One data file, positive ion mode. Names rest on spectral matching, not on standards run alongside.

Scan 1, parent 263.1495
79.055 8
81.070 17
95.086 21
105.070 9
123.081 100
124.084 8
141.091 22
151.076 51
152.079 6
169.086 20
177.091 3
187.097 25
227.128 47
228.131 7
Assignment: Likely formula C12H22O6 ([M+H]+, ion C12H23O6+). RT 142 s.

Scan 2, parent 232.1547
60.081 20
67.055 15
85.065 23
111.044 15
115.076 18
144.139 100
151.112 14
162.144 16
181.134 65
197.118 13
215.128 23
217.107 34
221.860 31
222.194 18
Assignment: The ion is C11H22NO4+. RT 155 s.

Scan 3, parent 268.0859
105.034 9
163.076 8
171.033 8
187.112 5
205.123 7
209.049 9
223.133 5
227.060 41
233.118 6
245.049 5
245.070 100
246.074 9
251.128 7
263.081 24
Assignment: Not annotated. RT 177 s.

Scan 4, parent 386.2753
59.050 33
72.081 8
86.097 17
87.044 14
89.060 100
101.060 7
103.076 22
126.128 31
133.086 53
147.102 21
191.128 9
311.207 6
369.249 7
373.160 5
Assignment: The ion is C17H40NO8+. RT 161 s.

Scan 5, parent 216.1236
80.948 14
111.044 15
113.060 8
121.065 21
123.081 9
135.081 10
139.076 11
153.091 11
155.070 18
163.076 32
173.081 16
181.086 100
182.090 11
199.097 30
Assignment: Likely formula C10H14O4 ([M+NH4]+, ion C10H18NO4+). RT 144 s.
Structure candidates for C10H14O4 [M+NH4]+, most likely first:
  14% 3-acetyl-3-(3-oxobutyl)oxolan-2-one, CC(=O)CCC1(C(C)=O)CCOC1=O
  4% 1-(2-methyl-5-oxooxolan-2-yl)pentane-1,4-dione, CC(=O)CCC(=O)C1(C)CCC(=O)O1
  3% CC(=O)CC(O)CC1CC=CC(=O)O1 (in silico)
  79% none of these

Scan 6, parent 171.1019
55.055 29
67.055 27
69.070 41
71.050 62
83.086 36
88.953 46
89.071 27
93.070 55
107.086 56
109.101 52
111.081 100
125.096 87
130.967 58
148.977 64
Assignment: Likely formula C9H14O3 ([M+H]+, ion C9H15O3+). RT 135 s.

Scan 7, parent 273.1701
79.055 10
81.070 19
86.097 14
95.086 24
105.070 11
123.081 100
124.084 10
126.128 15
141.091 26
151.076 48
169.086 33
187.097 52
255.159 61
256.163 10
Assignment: Level 4: C14H24O5 | [M+H]+. RT 177 s.

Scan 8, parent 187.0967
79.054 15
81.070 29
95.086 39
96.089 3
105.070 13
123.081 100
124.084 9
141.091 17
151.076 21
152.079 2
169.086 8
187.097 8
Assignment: The ion is C9H15O4+. RT 137 s.

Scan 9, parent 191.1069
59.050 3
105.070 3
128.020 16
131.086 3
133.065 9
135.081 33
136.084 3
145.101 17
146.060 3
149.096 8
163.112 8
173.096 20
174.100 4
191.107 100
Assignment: The ion is C12H15O2+. RT 168 s.

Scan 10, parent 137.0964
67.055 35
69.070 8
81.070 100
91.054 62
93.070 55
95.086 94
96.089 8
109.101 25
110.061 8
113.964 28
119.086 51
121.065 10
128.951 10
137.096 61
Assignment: The ion is C9H13O+. RT 154 s.

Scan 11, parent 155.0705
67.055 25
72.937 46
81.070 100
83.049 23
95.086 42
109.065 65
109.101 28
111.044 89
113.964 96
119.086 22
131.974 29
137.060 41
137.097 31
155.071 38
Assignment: The ion is C8H11O3+. RT 163 s.

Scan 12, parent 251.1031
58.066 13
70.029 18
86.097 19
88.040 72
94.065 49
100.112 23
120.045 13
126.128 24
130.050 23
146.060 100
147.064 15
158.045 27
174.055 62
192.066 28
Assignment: [M+H]+ of C12H14N2O4; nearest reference CC(=O)NC(CC(=O)c1ccccc1N)C(=O)O, or a close isomer. RT 144 s.

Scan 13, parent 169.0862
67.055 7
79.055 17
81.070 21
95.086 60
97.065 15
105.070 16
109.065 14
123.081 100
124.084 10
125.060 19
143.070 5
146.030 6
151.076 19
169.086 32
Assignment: The ion is C9H13O3+. RT 173 s.

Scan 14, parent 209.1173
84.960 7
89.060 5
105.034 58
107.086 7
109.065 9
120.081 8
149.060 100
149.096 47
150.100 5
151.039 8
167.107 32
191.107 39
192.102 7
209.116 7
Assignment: The ion is C12H17O3+. May be an in-source fragment. RT 153 s.

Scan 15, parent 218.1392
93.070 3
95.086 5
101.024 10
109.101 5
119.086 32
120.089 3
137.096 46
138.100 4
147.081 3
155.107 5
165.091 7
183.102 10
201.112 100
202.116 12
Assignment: The ion is C10H20NO4+. RT 165 s.

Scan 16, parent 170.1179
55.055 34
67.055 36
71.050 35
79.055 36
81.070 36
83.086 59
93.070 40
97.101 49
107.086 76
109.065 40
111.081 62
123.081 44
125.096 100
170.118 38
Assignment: The ion is C9H16NO2+. RT 142 s.

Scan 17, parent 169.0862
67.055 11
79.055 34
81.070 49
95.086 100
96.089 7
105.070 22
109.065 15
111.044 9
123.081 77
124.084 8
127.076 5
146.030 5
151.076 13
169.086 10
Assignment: The ion is C9H13O3+. RT 136 s.

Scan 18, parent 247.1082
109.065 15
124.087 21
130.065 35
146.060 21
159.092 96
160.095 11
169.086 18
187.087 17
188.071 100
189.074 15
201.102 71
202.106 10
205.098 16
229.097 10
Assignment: Formula C13H14N2O3, ion [M+H]+. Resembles N-Acetyltryptophan (C(Cc1c[nH]c2ccccc12)(NC(C)=O)C(=O)O) but not peak for peak; possibly an isomer. RT 163 s.

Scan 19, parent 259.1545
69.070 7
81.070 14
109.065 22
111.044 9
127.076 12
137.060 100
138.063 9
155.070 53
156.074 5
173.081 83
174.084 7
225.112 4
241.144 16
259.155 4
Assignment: The ion is C13H23O5+. RT 163 s.

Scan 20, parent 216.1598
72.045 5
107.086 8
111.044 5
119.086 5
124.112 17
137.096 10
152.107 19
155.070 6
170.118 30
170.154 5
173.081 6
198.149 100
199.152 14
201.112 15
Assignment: Likely formula C11H21NO3 ([M+H]+, ion C11H22NO3+). RT 167 s.
Structure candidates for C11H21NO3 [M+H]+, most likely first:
  8% 9-(ethylamino)-9-oxononanoic acid, CCNC(=O)CCCCCCCC(=O)O (in silico)
  4% CN(C)C(=O)CCCCCCCC(=O)O (in silico)
  88% none of these

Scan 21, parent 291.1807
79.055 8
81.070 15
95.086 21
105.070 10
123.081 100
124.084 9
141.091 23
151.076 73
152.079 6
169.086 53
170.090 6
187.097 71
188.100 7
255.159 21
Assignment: Likely formula C14H26O6 ([M+H]+, ion C14H27O6+). RT 174 s.

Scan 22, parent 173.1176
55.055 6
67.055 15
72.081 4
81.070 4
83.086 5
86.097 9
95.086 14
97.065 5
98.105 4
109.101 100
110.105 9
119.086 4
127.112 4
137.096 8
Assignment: Likely formula C9H16O3 ([M+H]+, ion C9H17O3+). RT 174 s.

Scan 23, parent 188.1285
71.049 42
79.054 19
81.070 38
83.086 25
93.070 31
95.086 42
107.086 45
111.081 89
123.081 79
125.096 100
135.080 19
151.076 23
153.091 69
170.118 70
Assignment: The ion is C9H18NO3+. RT 144 s.

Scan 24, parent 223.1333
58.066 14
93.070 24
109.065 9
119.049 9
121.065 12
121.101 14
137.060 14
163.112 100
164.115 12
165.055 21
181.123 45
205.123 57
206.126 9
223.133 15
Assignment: The ion is C13H19O3+. RT 176 s.

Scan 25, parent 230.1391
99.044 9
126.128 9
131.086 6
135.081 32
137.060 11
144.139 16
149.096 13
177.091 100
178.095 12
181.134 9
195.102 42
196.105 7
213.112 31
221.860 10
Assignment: The ion is C11H20NO4+. RT 170 s.

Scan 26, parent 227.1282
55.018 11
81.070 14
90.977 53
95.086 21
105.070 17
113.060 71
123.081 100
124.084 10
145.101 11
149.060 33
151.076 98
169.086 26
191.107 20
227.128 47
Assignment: The ion is C12H19O4+. RT 140 s.

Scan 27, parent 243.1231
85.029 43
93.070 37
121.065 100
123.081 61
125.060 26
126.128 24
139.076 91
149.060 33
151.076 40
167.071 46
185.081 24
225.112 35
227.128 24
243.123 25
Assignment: Formula C12H18O5 ([M+H]+), rings plus double bonds: 4. No structure assigned. RT 139 s.

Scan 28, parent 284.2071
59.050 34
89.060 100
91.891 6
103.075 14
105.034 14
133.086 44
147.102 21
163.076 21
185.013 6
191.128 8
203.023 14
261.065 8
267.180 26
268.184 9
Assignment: Likely formula C12H26O6 ([M+NH4]+, ion C12H30NO6+). RT 134 s.
Structure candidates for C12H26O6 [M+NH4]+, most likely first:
  5% CC(CO)OCC(C)OCCOCCOCCO (in silico)
  5% CC(O)COC(C)COCCOCCOCCO (in silico)
  3% COCCOCCOCCOCCOC(C)CO
  87% none of these

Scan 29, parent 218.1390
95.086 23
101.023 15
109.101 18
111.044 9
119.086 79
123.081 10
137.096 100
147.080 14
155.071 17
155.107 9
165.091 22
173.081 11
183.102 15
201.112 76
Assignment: The ion is C10H20NO4+. RT 137 s.

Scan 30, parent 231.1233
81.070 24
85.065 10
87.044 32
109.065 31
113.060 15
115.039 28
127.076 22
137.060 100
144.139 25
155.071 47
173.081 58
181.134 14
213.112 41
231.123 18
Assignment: Ion formula probably C11H19O5+. RT 144 s.

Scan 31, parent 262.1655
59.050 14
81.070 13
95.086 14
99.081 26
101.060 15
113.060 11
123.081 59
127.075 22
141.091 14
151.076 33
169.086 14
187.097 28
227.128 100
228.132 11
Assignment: Likely formula C12H20O5 ([M+NH4]+, ion C12H24NO5+). RT 166 s.

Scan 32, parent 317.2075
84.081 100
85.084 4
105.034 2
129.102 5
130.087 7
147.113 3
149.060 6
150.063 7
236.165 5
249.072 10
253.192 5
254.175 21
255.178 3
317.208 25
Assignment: Likely formula C15H28N2O5 ([M+H]+, ion C15H29N2O5+). RT 134 s.
Structure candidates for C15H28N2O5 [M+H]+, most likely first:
  34% 9-[[(5S)-5-amino-5-carboxypentyl]amino]-9-oxononanoic acid, NC(CCCCNC(=O)CCCCCCCC(=O)O)C(=O)O
  13% 9-[[(1S)-5-amino-1-carboxypentyl]amino]-9-oxononanoic acid, NCCCCC(NC(=O)CCCCCCCC(=O)O)C(=O)O (in silico)
  53% none of these

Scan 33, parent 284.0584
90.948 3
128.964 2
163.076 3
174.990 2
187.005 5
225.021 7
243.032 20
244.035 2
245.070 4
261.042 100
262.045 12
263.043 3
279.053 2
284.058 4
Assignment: No confident match or formula. RT 176 s.

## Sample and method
Organism: Mus musculus
Mass spectrometer: Q Exactive
Method: C18 positive mode DDA Q Exactive
Material: serum
Data set: Maternal Infant Mouse Antibiotics
Accession: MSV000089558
